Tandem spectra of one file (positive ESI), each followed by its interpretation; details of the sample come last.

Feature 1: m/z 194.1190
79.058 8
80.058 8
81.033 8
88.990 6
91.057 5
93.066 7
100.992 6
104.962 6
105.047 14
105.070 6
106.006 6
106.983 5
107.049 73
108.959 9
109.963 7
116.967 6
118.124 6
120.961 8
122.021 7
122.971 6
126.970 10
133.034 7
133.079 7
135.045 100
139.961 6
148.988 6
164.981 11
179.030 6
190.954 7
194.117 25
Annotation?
Main product ions: 135.045 C8H7O2+, 107.049 C7H7O+. Ion formula C11H16NO2+; adduct and structure open. Confidence 0.93. Eluted at 0.3 min.

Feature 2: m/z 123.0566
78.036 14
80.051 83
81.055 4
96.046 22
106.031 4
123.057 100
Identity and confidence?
Main product ions: 96.046 C5H6NO+, 80.051 C5H6N+. [M+H]+ of C6H6N2O: Nicotinamide, NC(=O)c1cccnc1. Class: Pyridines and derivatives. Confidence 0.91. Eluted at 0.9 min.
Possible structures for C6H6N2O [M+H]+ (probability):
- Nicotinamide, NC(=O)c1cccnc1, p=0.91
- none of these, p=0.09

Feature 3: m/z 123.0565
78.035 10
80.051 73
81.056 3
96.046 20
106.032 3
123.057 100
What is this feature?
[M+H]+ of C6H6N2O: Nicotinamide, NC(=O)c1cccnc1. Class: Pyridines and derivatives. Confidence 0.91. Eluted at 1.0 min.
Possible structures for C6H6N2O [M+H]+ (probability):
- Nicotinamide, NC(=O)c1cccnc1, p=0.91
- none of these, p=0.09

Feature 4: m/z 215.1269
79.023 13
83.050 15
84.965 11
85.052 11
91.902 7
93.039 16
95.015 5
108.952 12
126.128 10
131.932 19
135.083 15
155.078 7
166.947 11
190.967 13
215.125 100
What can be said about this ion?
Unknown. Eluted at 2.3 min.

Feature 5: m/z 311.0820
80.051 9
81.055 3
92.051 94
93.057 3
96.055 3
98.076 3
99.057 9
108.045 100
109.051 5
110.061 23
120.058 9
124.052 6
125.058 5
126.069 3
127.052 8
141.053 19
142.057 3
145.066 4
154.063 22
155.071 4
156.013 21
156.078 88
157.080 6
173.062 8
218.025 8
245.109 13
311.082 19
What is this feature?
Assigned ions: 156.078 C6H10N3O2+, 156.013 C6H6NO2S+, 108.045 C6H6NO+, 92.051 C6H6N+. C12H14N4O4S, seen as [M+H]+. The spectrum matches Sulfadimethoxine, COc1cc(NS(=O)(=O)c2ccc(N)cc2)nc(OC)n1 (MSI level 2). (Benzene and substituted derivatives). Eluted at 2.7 min.

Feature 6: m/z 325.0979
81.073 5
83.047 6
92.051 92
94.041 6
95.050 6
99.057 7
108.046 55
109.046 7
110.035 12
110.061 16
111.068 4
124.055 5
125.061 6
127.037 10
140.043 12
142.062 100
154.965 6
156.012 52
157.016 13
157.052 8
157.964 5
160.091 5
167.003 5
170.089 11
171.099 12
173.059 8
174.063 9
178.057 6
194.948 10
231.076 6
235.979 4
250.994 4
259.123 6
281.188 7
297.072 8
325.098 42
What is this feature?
Fragments: 156.012 C6H6NO2S+, 142.062 C5H8N3O2+, 110.061 C6H8NO+, 110.035 C4H4N3O+, 108.046 C6H6NO+, 92.051 C6H6N+. Likely formula C13H16N4O4S ([M+H]+, ion C13H17N4O4S+). Class: Benzene and substituted derivatives. Confidence 0.95. Eluted at 2.7 min.
Possible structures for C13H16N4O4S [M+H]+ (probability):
- CCOc1cc(NS(=O)(=O)c2ccc(N)cc2)nc(OC)n1 (in silico), p=0.15
- CCOc1nc(NS(=O)(=O)c2ccc(N)cc2)cc(OC)n1 (in silico), p=0.05
- none of these, p=0.80

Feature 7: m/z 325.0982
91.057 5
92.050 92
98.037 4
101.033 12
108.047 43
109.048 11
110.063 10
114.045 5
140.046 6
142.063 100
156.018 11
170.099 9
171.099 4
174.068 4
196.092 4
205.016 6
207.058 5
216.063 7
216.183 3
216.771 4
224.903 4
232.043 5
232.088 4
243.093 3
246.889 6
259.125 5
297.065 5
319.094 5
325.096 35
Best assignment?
Fragment formulas: 232.043 C12H10NO2S+, 207.058 C10H11N2OS+, 140.046 C5H6N3O2+, 101.033 C3H5N2O2+, 92.050 C6H6N+, 91.057 C4H11S+. Likely formula C13H16N4O4S ([M+H]+, ion C13H17N4O4S+). Class: Benzene and substituted derivatives. Confidence 0.94. Eluted at 2.7 min.
Possible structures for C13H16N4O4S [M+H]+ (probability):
- CCOc1cc(NS(=O)(=O)c2ccc(N)cc2)nc(OC)n1 (in silico), p=0.15
- CCOc1nc(NS(=O)(=O)c2ccc(N)cc2)cc(OC)n1 (in silico), p=0.05
- none of these, p=0.80

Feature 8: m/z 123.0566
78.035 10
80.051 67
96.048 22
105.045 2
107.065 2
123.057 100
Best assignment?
Putatively Nicotinamide (C6H6N2O, [M+H]+): N=C(O)c1cccnc1 The spectrum does not separate it from Isonicotinamide (NC(=O)c1ccncc1). Class: Organoheterocyclic compounds > Pyridines and derivatives. Eluted at 3.0 min.

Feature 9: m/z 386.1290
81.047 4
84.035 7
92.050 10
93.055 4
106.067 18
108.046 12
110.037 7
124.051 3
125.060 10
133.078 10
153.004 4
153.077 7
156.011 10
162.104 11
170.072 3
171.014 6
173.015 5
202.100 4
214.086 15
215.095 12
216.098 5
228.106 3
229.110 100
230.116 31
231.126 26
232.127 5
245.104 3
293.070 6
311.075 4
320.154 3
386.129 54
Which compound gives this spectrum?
Main product ions: 214.086 C13H12NO2+, 106.067 C7H8N+. Likely formula C18H19N5O3S ([M+H]+, ion C18H20N5O3S+). Confidence 0.96. Eluted at 3.0 min.
Possible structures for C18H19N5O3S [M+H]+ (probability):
- COc1cc(NS(=O)(=O)c2ccc(N)cc2)nc(N(C)c2ccccc2)n1 (in silico), p=0.10
- none of these, p=0.90

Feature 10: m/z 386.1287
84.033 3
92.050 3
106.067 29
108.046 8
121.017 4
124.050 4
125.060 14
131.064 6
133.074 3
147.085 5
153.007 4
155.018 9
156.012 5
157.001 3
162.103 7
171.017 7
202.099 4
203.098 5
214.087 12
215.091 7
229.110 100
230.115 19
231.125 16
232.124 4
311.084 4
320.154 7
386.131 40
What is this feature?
Assigned ions: 231.125 C12H15N4O+, 214.087 C13H12NO2+, 155.018 C7H7O2S+, 125.060 C7H9O2+, 108.046 C6H6NO+, 106.067 C4H12NS+. Likely formula C18H19N5O3S ([M+H]+, ion C18H20N5O3S+). Confidence 0.95. Eluted at 3.0 min.
Possible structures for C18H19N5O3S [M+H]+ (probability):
- COc1cc(NS(=O)(=O)c2ccc(N)cc2)nc(N(C)c2ccccc2)n1 (in silico), p=0.10
- none of these, p=0.90

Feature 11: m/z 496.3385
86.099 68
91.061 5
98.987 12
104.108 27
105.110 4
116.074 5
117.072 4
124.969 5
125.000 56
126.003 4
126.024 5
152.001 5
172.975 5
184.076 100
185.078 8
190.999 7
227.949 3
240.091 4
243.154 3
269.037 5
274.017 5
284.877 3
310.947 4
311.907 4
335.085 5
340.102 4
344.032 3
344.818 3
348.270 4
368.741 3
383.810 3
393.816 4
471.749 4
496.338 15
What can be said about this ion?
Peaks explained: 184.076 C12H10NO+, 125.000 C2H6O4P+. Lipid: LPC 16:0 (C24H50NO7P, [M+H]+). Eluted at 3.4 min.

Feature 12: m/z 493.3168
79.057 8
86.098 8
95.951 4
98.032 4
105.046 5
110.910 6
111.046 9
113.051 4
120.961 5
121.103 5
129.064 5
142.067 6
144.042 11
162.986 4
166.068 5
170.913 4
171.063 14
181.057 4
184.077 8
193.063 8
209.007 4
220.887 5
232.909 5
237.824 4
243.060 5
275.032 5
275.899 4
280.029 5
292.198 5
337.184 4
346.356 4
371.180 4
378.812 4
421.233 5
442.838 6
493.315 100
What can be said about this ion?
No annotation. Eluted at 3.6 min.

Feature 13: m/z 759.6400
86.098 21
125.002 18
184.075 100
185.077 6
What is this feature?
Level 3: SM 38:1;O2 | C43H87N2O6P | [M+H]+. Eluted at 5.0 min.

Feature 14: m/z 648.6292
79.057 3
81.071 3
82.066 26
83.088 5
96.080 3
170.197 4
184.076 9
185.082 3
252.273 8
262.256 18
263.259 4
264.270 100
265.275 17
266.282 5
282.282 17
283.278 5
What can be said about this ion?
Main product ions: 282.282 C18H36NO+, 264.270 C18H34N+, 262.256 C18H32N+, 82.066 C5H8N+. Level 3: Cer 18:1;O2/24:1 | C42H81NO3 | [M+H]+. Eluted at 5.0 min.

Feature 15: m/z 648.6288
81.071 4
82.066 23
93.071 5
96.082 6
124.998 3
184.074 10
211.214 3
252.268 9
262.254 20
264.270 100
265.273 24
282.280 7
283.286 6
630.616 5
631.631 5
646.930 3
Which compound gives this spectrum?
[M+H]+ of Cer 18:1;O2/24:1, C42H81NO3 (rule-based lipid annotation). Eluted at 5.1 min.

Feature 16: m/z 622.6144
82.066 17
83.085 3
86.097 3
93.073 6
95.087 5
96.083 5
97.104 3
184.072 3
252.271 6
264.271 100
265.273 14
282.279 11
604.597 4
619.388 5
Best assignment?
Fragments: 264.271 C18H34N+, 82.066 C5H8N+. [M+H]+ of Cer 18:1;O2/22:0, C40H79NO3 (rule-based lipid annotation). Double-bond positions are not determined. Eluted at 5.1 min.

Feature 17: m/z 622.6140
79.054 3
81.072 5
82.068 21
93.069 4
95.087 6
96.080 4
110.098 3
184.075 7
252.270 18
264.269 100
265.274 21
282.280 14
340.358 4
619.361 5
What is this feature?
Assigned ions: 282.280 C18H36NO+, 264.269 C18H34N+, 252.270 C17H34N+, 96.080 C6H10N+, 95.087 C7H11+, 93.069 C7H9+. Head-group and chain ions give ceramide: Cer 18:1;O2/22:0, C40H79NO3, [M+H]+. Eluted at 5.1 min.

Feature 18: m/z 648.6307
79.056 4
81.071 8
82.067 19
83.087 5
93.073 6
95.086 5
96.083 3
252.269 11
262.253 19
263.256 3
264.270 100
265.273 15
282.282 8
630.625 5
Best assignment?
Head-group and chain ions give ceramide: Cer 18:1;O2/24:1, C42H81NO3, [M+H]+. Eluted at 5.2 min.

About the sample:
MS platform: maXis
Run type: blank
Title: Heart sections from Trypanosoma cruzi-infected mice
